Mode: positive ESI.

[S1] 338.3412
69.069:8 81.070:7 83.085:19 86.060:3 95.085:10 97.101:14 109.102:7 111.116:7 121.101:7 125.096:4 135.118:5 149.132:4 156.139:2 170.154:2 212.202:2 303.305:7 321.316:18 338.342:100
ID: Tentative: FA 22:1 amide (C22H43NO, [M+H]+). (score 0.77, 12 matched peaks). RT = 20.8 min.
Annotated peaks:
- 338.342 precursor
- 321.316 C22H41O+ loss of NH3
- 303.305 C22H39+ loss of H2O + NH3
- 149.132 C11H17+ loss of C11H27NO
- 135.118 C10H15+
- 121.101 C9H13+
- 111.116 C8H15+
- 109.102 C8H13+
- 97.101 C7H13+
- 95.085 C7H11+
- 83.085 C6H11+
- 81.070 C6H9+
- 69.069 C5H9+

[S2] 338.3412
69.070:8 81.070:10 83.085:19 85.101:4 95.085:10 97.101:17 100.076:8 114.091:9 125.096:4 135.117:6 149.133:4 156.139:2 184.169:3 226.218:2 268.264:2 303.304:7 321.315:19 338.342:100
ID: Tentative: FA 22:1 amide (C22H43NO, [M+H]+). Belongs to fatty acid amide. RT = 20.9 min.
Annotated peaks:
- 338.342 precursor
- 321.315 C22H41O+ loss of NH3
- 303.304 C22H39+ loss of H2O + NH3
- 226.218 C14H28NO+ loss of C8H16
- 184.169 C11H22NO+ loss of C11H22
- 156.139 C9H18NO+ loss of C13H26
- 149.133 C11H17+ loss of C11H27NO
- 135.117 C10H15+
- 125.096 C8H13O+
- 114.091 C6H12NO+
- 100.076 C5H10NO+
- 97.101 C7H13+
- 95.085 C7H11+
- 85.101 C6H13+
- 83.085 C6H11+
- 81.070 C6H9+
- 69.070 C5H9+

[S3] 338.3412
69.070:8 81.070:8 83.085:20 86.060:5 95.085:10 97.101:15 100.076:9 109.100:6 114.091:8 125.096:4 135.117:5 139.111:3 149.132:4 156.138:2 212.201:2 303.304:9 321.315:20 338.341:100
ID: Level 3: C22H43NO | [M+H]+ | FA 22:1 amide or isomer. Belongs to fatty acid amide. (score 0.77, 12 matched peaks). RT = 20.9 min.
Annotated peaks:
- 338.341 precursor
- 321.315 C22H41O+ loss of NH3
- 303.304 C22H39+ loss of H2O + NH3
- 149.132 C11H17+ loss of C11H27NO
- 135.117 C10H15+
- 114.091 C6H12NO+
- 109.100 C8H13+
- 100.076 C5H10NO+
- 97.101 C7H13+
- 95.085 C7H11+
- 83.085 C6H11+
- 81.070 C6H9+
- 69.070 C5H9+

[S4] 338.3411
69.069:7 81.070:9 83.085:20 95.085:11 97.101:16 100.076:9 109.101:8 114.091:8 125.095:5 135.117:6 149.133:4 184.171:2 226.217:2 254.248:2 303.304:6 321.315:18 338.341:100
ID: [M+H]+ of C22H43NO. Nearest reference: FA 22:1 amide; the fit is partial. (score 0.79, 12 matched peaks). RT = 21.1 min.
Annotated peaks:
- 338.341 precursor
- 321.315 C22H41O+ loss of NH3
- 303.304 C22H39+ loss of H2O + NH3
- 149.133 C11H17+ loss of C11H27NO
- 135.117 C10H15+
- 114.091 C6H12NO+
- 109.101 C8H13+
- 100.076 C5H10NO+
- 97.101 C7H13+
- 95.085 C7H11+
- 83.085 C6H11+
- 81.070 C6H9+
- 69.069 C5H9+

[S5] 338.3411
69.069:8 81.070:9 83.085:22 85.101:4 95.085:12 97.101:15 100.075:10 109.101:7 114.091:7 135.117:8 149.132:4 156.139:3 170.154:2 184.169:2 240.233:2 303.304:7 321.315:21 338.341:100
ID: Tentative: FA 22:1 amide (C22H43NO, [M+H]+). Class: fatty acid amide. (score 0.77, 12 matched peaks). RT = 21.1 min.
Annotated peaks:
- 338.341 precursor
- 321.315 C22H41O+ loss of NH3
- 303.304 C22H39+ loss of H2O + NH3
- 149.132 C11H17+ loss of C11H27NO
- 135.117 C10H15+
- 114.091 C6H12NO+
- 109.101 C8H13+
- 100.075 C5H10NO+
- 97.101 C7H13+
- 95.085 C7H11+
- 83.085 C6H11+
- 81.070 C6H9+
- 69.069 C5H9+

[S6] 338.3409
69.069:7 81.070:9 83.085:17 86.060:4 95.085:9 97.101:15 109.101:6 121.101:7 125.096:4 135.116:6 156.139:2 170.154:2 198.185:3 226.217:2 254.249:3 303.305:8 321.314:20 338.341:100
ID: Tentative: FA 22:1 amide (C22H43NO, [M+H]+). (fatty acid amide). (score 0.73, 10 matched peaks). RT = 21.1 min.
Annotated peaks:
- 338.341 precursor
- 321.314 C22H41O+ loss of NH3
- 303.305 C22H39+ loss of H2O + NH3
- 135.116 C10H15+
- 121.101 C9H13+
- 109.101 C8H13+
- 97.101 C7H13+
- 95.085 C7H11+
- 83.085 C6H11+
- 81.070 C6H9+
- 69.069 C5H9+

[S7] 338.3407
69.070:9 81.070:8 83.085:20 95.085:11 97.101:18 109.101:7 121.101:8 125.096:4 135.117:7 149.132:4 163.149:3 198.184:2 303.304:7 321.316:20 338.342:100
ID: [M+H]+ of C22H43NO. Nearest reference: FA 22:1 amide; the fit is partial. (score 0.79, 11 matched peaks). RT = 21.3 min.
Annotated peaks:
- 338.342 precursor
- 321.316 C22H41O+ loss of NH3
- 303.304 C22H39+ loss of H2O + NH3
- 149.132 C11H17+ loss of C11H27NO
- 135.117 C10H15+
- 121.101 C9H13+
- 109.101 C8H13+
- 97.101 C7H13+
- 95.085 C7H11+
- 83.085 C6H11+
- 81.070 C6H9+
- 69.070 C5H9+

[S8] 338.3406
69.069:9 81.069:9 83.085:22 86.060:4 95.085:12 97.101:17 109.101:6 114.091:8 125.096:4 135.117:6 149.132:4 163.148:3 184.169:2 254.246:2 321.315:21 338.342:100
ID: Level 3: C22H43NO | [M+H]+ | FA 22:1 amide or isomer. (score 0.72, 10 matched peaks). RT = 21.4 min.
Annotated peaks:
- 338.342 precursor
- 321.315 C22H41O+ loss of NH3
- 149.132 C11H17+ loss of C11H27NO
- 135.117 C10H15+
- 114.091 C6H12NO+
- 109.101 C8H13+
- 97.101 C7H13+
- 95.085 C7H11+
- 83.085 C6H11+
- 81.069 C6H9+
- 69.069 C5H9+

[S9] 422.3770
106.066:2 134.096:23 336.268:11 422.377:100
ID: The ion is C30H48N+. Confidence 0.98. RT = 21.4 min.
Annotated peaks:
- 422.377 precursor
- 336.268 C24H34N+ loss of C6H14
- 134.096 C9H12N+
- 106.066 C7H8N+

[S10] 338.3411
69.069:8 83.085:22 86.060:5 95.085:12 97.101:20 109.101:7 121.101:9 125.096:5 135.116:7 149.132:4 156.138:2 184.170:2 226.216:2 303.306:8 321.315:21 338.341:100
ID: Tentative: FA 22:1 amide (C22H43NO, [M+H]+). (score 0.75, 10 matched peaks). RT = 21.4 min.
Annotated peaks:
- 338.341 precursor
- 321.315 C22H41O+ loss of NH3
- 303.306 C22H39+ loss of H2O + NH3
- 149.132 C11H17+ loss of C11H27NO
- 135.116 C10H15+
- 121.101 C9H13+
- 109.101 C8H13+
- 97.101 C7H13+
- 95.085 C7H11+
- 83.085 C6H11+
- 69.069 C5H9+

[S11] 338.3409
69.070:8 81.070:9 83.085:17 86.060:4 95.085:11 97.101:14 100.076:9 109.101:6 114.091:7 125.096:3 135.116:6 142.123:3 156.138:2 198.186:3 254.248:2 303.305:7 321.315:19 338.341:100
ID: C22H43NO, [M+H]+: FA 22:1 amide or an isomer (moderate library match). Compound class: fatty acid amide. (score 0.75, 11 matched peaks). RT = 21.6 min.
Annotated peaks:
- 338.341 precursor
- 321.315 C22H41O+ loss of NH3
- 303.305 C22H39+ loss of H2O + NH3
- 135.116 C10H15+
- 114.091 C6H12NO+
- 109.101 C8H13+
- 100.076 C5H10NO+
- 97.101 C7H13+
- 95.085 C7H11+
- 83.085 C6H11+
- 81.070 C6H9+
- 69.070 C5H9+

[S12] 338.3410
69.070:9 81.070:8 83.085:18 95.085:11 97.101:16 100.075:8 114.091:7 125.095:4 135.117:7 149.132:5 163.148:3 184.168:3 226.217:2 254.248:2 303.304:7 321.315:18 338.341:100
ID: Tentative: FA 22:1 amide (C22H43NO, [M+H]+). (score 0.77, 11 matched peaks). RT = 21.6 min.
Annotated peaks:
- 338.341 precursor
- 321.315 C22H41O+ loss of NH3
- 303.304 C22H39+ loss of H2O + NH3
- 149.132 C11H17+ loss of C11H27NO
- 135.117 C10H15+
- 114.091 C6H12NO+
- 100.075 C5H10NO+
- 97.101 C7H13+
- 95.085 C7H11+
- 83.085 C6H11+
- 81.070 C6H9+
- 69.070 C5H9+

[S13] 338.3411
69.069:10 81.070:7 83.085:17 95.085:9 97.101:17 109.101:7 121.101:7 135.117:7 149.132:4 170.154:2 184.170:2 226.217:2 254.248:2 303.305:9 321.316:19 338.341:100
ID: Level 3: C22H43NO | [M+H]+ | FA 22:1 amide or isomer. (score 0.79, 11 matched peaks). RT = 21.6 min.
Annotated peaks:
- 338.341 precursor
- 321.316 C22H41O+ loss of NH3
- 303.305 C22H39+ loss of H2O + NH3
- 149.132 C11H17+ loss of C11H27NO
- 135.117 C10H15+
- 121.101 C9H13+
- 109.101 C8H13+
- 97.101 C7H13+
- 95.085 C7H11+
- 83.085 C6H11+
- 81.070 C6H9+
- 69.069 C5H9+

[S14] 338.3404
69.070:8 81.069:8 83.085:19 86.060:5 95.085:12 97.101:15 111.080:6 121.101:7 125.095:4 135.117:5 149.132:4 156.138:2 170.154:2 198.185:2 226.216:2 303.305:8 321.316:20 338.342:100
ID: [M+H]+ of C22H43NO. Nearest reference: FA 22:1 amide; the fit is partial. The chain is known only by its carbons and double bonds. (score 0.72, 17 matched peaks). RT = 21.8 min.
Annotated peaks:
- 338.342 precursor
- 321.316 C22H41O+ loss of NH3
- 303.305 C22H39+ loss of H2O + NH3
- 226.216 C14H28NO+ loss of C8H16
- 198.185 C12H24NO+ loss of C10H20
- 170.154 C10H20NO+ loss of C12H24
- 156.138 C9H18NO+ loss of C13H26
- 149.132 C11H17+ loss of C11H27NO
- 135.117 C10H15+
- 125.095 C8H13O+
- 121.101 C9H13+
- 111.080 C7H11O+
- 97.101 C7H13+
- 95.085 C7H11+
- 86.060 C4H8NO+
- 83.085 C6H11+
- 81.069 C6H9+
- 69.070 C5H9+

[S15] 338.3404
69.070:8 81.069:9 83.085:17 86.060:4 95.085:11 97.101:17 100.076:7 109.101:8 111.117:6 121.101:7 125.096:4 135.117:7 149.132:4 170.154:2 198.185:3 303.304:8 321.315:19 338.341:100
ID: Level 3: C22H43NO | [M+H]+ | FA 22:1 amide or isomer. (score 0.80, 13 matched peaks). RT = 21.9 min.
Annotated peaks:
- 338.341 precursor
- 321.315 C22H41O+ loss of NH3
- 303.304 C22H39+ loss of H2O + NH3
- 149.132 C11H17+ loss of C11H27NO
- 135.117 C10H15+
- 121.101 C9H13+
- 111.117 C8H15+
- 109.101 C8H13+
- 100.076 C5H10NO+
- 97.101 C7H13+
- 95.085 C7H11+
- 83.085 C6H11+
- 81.069 C6H9+
- 69.070 C5H9+

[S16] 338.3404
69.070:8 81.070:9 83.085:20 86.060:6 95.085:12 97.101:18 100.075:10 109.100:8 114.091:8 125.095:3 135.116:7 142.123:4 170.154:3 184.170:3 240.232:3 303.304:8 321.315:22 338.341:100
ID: Level 3: C22H43NO | [M+H]+ | FA 22:1 amide or isomer. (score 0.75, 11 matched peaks). RT = 21.9 min.
Annotated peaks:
- 338.341 precursor
- 321.315 C22H41O+ loss of NH3
- 303.304 C22H39+ loss of H2O + NH3
- 135.116 C10H15+
- 114.091 C6H12NO+
- 109.100 C8H13+
- 100.075 C5H10NO+
- 97.101 C7H13+
- 95.085 C7H11+
- 83.085 C6H11+
- 81.070 C6H9+
- 69.070 C5H9+

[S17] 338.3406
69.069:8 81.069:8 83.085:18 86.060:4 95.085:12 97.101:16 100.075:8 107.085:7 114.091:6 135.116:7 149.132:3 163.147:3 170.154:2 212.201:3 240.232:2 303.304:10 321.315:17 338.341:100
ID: C22H43NO, [M+H]+: FA 22:1 amide or an isomer (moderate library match). Belongs to fatty acid amide. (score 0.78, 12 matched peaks). RT = 22.1 min.
Annotated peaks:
- 338.341 precursor
- 321.315 C22H41O+ loss of NH3
- 303.304 C22H39+ loss of H2O + NH3
- 149.132 C11H17+ loss of C11H27NO
- 135.116 C10H15+
- 114.091 C6H12NO+
- 107.085 C8H11+
- 100.075 C5H10NO+
- 97.101 C7H13+
- 95.085 C7H11+
- 83.085 C6H11+
- 81.069 C6H9+
- 69.069 C5H9+

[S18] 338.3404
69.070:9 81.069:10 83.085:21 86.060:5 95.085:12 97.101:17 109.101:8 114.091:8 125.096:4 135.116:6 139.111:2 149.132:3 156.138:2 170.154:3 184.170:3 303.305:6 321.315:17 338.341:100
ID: Tentative: FA 22:1 amide (C22H43NO, [M+H]+). The chain is known only by its carbons and double bonds. Compound class: fatty acid amide. RT = 22.1 min.
Annotated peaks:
- 338.341 precursor
- 321.315 C22H41O+ loss of NH3
- 303.305 C22H39+ loss of H2O + NH3
- 184.170 C11H22NO+ loss of C11H22
- 170.154 C10H20NO+ loss of C12H24
- 156.138 C9H18NO+ loss of C13H26
- 149.132 C11H17+ loss of C11H27NO
- 139.111 C9H15O+ loss of C13H29N
- 135.116 C10H15+
- 125.096 C8H13O+
- 114.091 C6H12NO+
- 109.101 C8H13+
- 97.101 C7H13+
- 95.085 C7H11+
- 86.060 C4H8NO+
- 83.085 C6H11+
- 81.069 C6H9+
- 69.070 C5H9+

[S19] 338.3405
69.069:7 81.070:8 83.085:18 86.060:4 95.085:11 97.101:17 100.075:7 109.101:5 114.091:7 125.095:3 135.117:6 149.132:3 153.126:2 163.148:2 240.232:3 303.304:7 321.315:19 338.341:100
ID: Tentative: FA 22:1 amide (C22H43NO, [M+H]+). Belongs to fatty acid amide. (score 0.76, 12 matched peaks). RT = 22.1 min.
Annotated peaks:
- 338.341 precursor
- 321.315 C22H41O+ loss of NH3
- 303.304 C22H39+ loss of H2O + NH3
- 149.132 C11H17+ loss of C11H27NO
- 135.117 C10H15+
- 114.091 C6H12NO+
- 109.101 C8H13+
- 100.075 C5H10NO+
- 97.101 C7H13+
- 95.085 C7H11+
- 83.085 C6H11+
- 81.070 C6H9+
- 69.069 C5H9+

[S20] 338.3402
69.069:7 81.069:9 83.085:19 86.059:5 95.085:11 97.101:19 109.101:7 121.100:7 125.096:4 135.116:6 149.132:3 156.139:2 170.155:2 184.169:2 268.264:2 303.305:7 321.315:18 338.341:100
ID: C22H43NO, [M+H]+: FA 22:1 amide or an isomer (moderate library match). Double-bond position and branching are not determined. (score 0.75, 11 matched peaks). RT = 22.3 min.
Annotated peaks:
- 338.341 precursor
- 321.315 C22H41O+ loss of NH3
- 303.305 C22H39+ loss of H2O + NH3
- 149.132 C11H17+ loss of C11H27NO
- 135.116 C10H15+
- 121.100 C9H13+
- 109.101 C8H13+
- 97.101 C7H13+
- 95.085 C7H11+
- 83.085 C6H11+
- 81.069 C6H9+
- 69.069 C5H9+

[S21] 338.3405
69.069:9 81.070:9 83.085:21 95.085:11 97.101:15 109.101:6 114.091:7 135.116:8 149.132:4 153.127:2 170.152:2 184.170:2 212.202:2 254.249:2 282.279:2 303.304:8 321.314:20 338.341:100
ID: Tentative: FA 22:1 amide (C22H43NO, [M+H]+). (fatty acid amide). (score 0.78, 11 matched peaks). RT = 22.4 min.
Annotated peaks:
- 338.341 precursor
- 321.314 C22H41O+ loss of NH3
- 303.304 C22H39+ loss of H2O + NH3
- 149.132 C11H17+ loss of C11H27NO
- 135.116 C10H15+
- 114.091 C6H12NO+
- 109.101 C8H13+
- 97.101 C7H13+
- 95.085 C7H11+
- 83.085 C6H11+
- 81.070 C6H9+
- 69.069 C5H9+

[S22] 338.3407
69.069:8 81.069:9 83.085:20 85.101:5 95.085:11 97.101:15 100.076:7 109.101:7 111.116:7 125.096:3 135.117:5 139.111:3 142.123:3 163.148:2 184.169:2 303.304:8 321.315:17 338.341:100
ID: Tentative: FA 22:1 amide (C22H43NO, [M+H]+). Belongs to fatty acid amide. RT = 22.4 min.
Annotated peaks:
- 338.341 precursor
- 321.315 C22H41O+ loss of NH3
- 303.304 C22H39+ loss of H2O + NH3
- 184.169 C11H22NO+ loss of C11H22
- 163.148 C12H19+ loss of C10H25NO
- 142.123 C8H16NO+ loss of C14H28
- 139.111 C9H15O+ loss of C13H29N
- 135.117 C10H15+
- 125.096 C8H13O+
- 111.116 C8H15+
- 109.101 C8H13+
- 100.076 C5H10NO+
- 97.101 C7H13+
- 95.085 C7H11+
- 85.101 C6H13+
- 83.085 C6H11+
- 81.069 C6H9+
- 69.069 C5H9+

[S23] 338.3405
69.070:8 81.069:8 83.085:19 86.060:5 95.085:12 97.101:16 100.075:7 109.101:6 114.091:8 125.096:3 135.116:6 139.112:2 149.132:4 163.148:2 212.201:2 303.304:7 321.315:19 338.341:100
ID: Tentative: FA 22:1 amide (C22H43NO, [M+H]+). Compound class: fatty acid amide. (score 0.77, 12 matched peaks). RT = 22.6 min.
Annotated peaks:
- 338.341 precursor
- 321.315 C22H41O+ loss of NH3
- 303.304 C22H39+ loss of H2O + NH3
- 149.132 C11H17+ loss of C11H27NO
- 135.116 C10H15+
- 114.091 C6H12NO+
- 109.101 C8H13+
- 100.075 C5H10NO+
- 97.101 C7H13+
- 95.085 C7H11+
- 83.085 C6H11+
- 81.069 C6H9+
- 69.070 C5H9+

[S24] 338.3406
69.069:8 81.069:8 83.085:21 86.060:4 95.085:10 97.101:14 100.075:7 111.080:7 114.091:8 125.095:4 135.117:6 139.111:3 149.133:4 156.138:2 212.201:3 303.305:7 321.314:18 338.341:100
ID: Tentative: FA 22:1 amide (C22H43NO, [M+H]+). Double-bond position and branching are not determined. Compound class: fatty acid amide. RT = 22.6 min.
Annotated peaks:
- 338.341 precursor
- 321.314 C22H41O+ loss of NH3
- 303.305 C22H39+ loss of H2O + NH3
- 212.201 C13H26NO+ loss of C9H18
- 156.138 C9H18NO+ loss of C13H26
- 149.133 C11H17+ loss of C11H27NO
- 139.111 C9H15O+ loss of C13H29N
- 135.117 C10H15+
- 125.095 C8H13O+
- 114.091 C6H12NO+
- 111.080 C7H11O+
- 100.075 C5H10NO+
- 97.101 C7H13+
- 95.085 C7H11+
- 86.060 C4H8NO+
- 83.085 C6H11+
- 81.069 C6H9+
- 69.069 C5H9+

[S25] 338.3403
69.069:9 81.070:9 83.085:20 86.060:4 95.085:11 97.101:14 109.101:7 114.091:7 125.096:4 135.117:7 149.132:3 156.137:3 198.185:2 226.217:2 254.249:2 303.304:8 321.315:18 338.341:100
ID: Tentative: FA 22:1 amide (C22H43NO, [M+H]+). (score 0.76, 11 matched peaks). RT = 22.6 min.
Annotated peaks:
- 338.341 precursor
- 321.315 C22H41O+ loss of NH3
- 303.304 C22H39+ loss of H2O + NH3
- 149.132 C11H17+ loss of C11H27NO
- 135.117 C10H15+
- 114.091 C6H12NO+
- 109.101 C8H13+
- 97.101 C7H13+
- 95.085 C7H11+
- 83.085 C6H11+
- 81.070 C6H9+
- 69.069 C5H9+

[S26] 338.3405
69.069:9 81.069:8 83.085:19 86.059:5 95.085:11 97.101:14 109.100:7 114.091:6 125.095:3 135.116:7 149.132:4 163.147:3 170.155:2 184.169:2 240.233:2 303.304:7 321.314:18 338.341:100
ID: Tentative: FA 22:1 amide (C22H43NO, [M+H]+). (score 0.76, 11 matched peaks). RT = 22.8 min.
Annotated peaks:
- 338.341 precursor
- 321.314 C22H41O+ loss of NH3
- 303.304 C22H39+ loss of H2O + NH3
- 149.132 C11H17+ loss of C11H27NO
- 135.116 C10H15+
- 114.091 C6H12NO+
- 109.100 C8H13+
- 97.101 C7H13+
- 95.085 C7H11+
- 83.085 C6H11+
- 81.069 C6H9+
- 69.069 C5H9+

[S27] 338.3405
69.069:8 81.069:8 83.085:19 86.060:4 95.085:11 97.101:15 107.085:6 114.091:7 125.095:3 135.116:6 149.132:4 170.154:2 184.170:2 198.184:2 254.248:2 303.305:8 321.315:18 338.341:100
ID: Level 3: C22H43NO | [M+H]+ | FA 22:1 amide or isomer. Class: fatty acid amide. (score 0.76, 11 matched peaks). RT = 22.9 min.
Annotated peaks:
- 338.341 precursor
- 321.315 C22H41O+ loss of NH3
- 303.305 C22H39+ loss of H2O + NH3
- 149.132 C11H17+ loss of C11H27NO
- 135.116 C10H15+
- 114.091 C6H12NO+
- 107.085 C8H11+
- 97.101 C7H13+
- 95.085 C7H11+
- 83.085 C6H11+
- 81.069 C6H9+
- 69.069 C5H9+

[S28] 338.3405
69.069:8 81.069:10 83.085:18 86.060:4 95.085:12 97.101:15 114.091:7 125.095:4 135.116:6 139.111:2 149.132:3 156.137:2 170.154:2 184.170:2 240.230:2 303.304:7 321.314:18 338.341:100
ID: Level 3: C22H43NO | [M+H]+ | FA 22:1 amide or isomer. Double-bond position and branching are not determined. Belongs to fatty acid amide. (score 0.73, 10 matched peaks). RT = 22.9 min.
Annotated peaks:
- 338.341 precursor
- 321.314 C22H41O+ loss of NH3
- 303.304 C22H39+ loss of H2O + NH3
- 149.132 C11H17+ loss of C11H27NO
- 135.116 C10H15+
- 114.091 C6H12NO+
- 97.101 C7H13+
- 95.085 C7H11+
- 83.085 C6H11+
- 81.069 C6H9+
- 69.069 C5H9+

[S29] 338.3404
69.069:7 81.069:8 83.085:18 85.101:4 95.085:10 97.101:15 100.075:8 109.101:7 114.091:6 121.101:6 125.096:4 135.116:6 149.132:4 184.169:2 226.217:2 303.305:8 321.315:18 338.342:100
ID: Tentative: FA 22:1 amide (C22H43NO, [M+H]+). Belongs to fatty acid amide. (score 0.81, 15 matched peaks). RT = 23.1 min.
Annotated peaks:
- 338.342 precursor
- 321.315 C22H41O+ loss of NH3
- 303.305 C22H39+ loss of H2O + NH3
- 149.132 C11H17+ loss of C11H27NO
- 135.116 C10H15+
- 121.101 C9H13+
- 114.091 C6H12NO+
- 109.101 C8H13+
- 100.075 C5H10NO+
- 97.101 C7H13+
- 95.085 C7H11+
- 83.085 C6H11+
- 81.069 C6H9+
- 69.069 C5H9+

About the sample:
Organism or sample type: Symbiodiniaceae
MS platform: impact II
Preparation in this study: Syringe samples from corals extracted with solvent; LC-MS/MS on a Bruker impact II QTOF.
Material: cultured algae
Project: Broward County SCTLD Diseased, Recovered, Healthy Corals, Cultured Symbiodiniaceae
Keywords: Stony Coral Tissue Loss Disease, Montastraea cavernosa, Cultured Symbiodiniaceae, Field Corals, Corals, Broward County
MassIVE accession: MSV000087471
